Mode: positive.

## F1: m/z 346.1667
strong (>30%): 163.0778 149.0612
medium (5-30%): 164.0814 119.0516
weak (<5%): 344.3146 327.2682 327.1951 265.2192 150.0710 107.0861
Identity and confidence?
Likely formula C19H20O5 ([M+NH4]+, ion C19H24NO5+). Likely class: Benzene and substituted derivatives. Eluted at 5.7 min.
Assigned peaks: m/z 163.0778 C10H11O2+ | m/z 149.0612 C9H9O2+ | m/z 119.0516 C8H7O+
Ranked candidates for C19H20O5 [M+NH4]+: 2-(2-benzoyloxyethoxy)ethyl 4-methylbenzoate, Cc1ccc(C(=O)OCCOCCOC(=O)c2ccccc2)cc1 (0.39) | Cc1cccc(C(=O)OCCOCCOC(=O)c2ccccc2)c1 (in silico) (0.04) | something else (0.57)

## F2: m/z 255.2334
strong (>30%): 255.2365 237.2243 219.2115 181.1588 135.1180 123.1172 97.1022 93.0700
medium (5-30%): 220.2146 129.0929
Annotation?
Composition C16H31O2+; not identified further. Eluted at 5.9 min.
Assigned peaks: m/z 255.2365 C16H31O2+ precursor | m/z 237.2243 C16H29O+ | m/z 219.2115 C16H27+ | m/z 181.1588 C12H21O+ | m/z 135.1180 C10H15+ | m/z 129.0929 C7H13O2+ | m/z 123.1172 C9H15+ | m/z 97.1022 C7H13+ | m/z 93.0700 C7H9+

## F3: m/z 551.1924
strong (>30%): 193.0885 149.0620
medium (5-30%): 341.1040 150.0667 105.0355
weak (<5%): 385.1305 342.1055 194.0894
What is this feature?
Likely formula C30H30O10 ([M+H]+, ion C30H31O10+). Likely class: Benzene and substituted derivatives. Eluted at 6.0 min.
Assigned peaks: m/z 341.1040 C19H17O6+ | m/z 193.0885 C11H13O3+ | m/z 149.0620 C9H9O2+ | m/z 105.0355 C7H5O+
Ranked candidates for C30H30O10 [M+H]+: O=C(OCCOCCOC(=O)c1ccccc1C(=O)OCCOCCOC(=O)c1ccccc1)c1ccccc1 (in silico) (0.22) | something else (0.78)

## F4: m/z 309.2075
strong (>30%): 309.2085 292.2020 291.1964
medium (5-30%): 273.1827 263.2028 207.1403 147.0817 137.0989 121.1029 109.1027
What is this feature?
Composition C18H29O4+; not identified further. Eluted at 5.2 min.
Assigned peaks: m/z 309.2085 C18H29O4+ precursor | m/z 291.1964 C18H27O3+ | m/z 263.2028 C17H27O2+ | m/z 207.1403 C13H19O2+ | m/z 147.0817 C10H11O+ | m/z 137.0989 C9H13O+ | m/z 121.1029 C9H13+ | m/z 109.1027 C8H13+

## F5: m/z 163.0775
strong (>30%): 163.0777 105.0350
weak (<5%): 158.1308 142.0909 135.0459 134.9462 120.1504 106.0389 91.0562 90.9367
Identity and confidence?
Composition C10H11O2+; not identified further. Eluted at 5.9 min.
Assigned peaks: m/z 163.0777 C10H11O2+ precursor | m/z 105.0350 C7H5O+
Ranked candidates: Allyl benzoate, C=CCOC(=O)c1ccccc1 as [M+H]+ (0.21) | Benzoylacetone, CC(=O)CC(=O)c1ccccc1 as [M+H]+ (0.11) | 3-hydroxypropyl benzoate, O=C(OCCCO)c1ccccc1 as [M+H-H2O]+ (0.06) | something else (0.62)

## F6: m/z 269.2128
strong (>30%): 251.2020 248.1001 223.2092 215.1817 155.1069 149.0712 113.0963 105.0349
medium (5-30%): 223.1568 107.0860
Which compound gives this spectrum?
Composition C16H29O3+; not identified further. Eluted at 5.8 min.
Assigned peaks: m/z 251.2020 C16H27O2+ | m/z 223.2092 C15H27O+ | m/z 215.1817 C16H23+ | m/z 155.1069 C9H15O2+ | m/z 113.0963 C7H13O+ | m/z 107.0860 C8H11+ | m/z 105.0349 C7H5O+

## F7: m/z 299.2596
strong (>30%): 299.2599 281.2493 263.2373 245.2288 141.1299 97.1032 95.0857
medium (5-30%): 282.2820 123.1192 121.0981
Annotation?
Composition C18H35O3+; not identified further. Eluted at 5.5 min.
Assigned peaks: m/z 299.2599 C18H35O3+ precursor | m/z 281.2493 C18H33O2+ | m/z 263.2373 C18H31O+ | m/z 245.2288 C18H29+ | m/z 141.1299 C9H17O+ | m/z 123.1192 C9H15+ | m/z 97.1032 C7H13+ | m/z 95.0857 C7H11+

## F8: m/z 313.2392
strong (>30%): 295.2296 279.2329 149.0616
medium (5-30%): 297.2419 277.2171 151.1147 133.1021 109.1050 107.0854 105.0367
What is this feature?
Composition C18H33O4+; not identified further. Eluted at 5.2 min.
Assigned peaks: m/z 295.2296 C18H31O3+ | m/z 277.2171 C18H29O2+ | m/z 151.1147 C10H15O+ | m/z 149.0616 C9H9O2+ | m/z 133.1021 C10H13+ | m/z 107.0854 C8H11+

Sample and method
Source: Homo sapiens
Instrument: maXis
Preparation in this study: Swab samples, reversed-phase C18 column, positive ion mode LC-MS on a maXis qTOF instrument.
Material: skin swab, head
Method: C18 column, positive mode, maXis
Title: Surferbiome Morocco
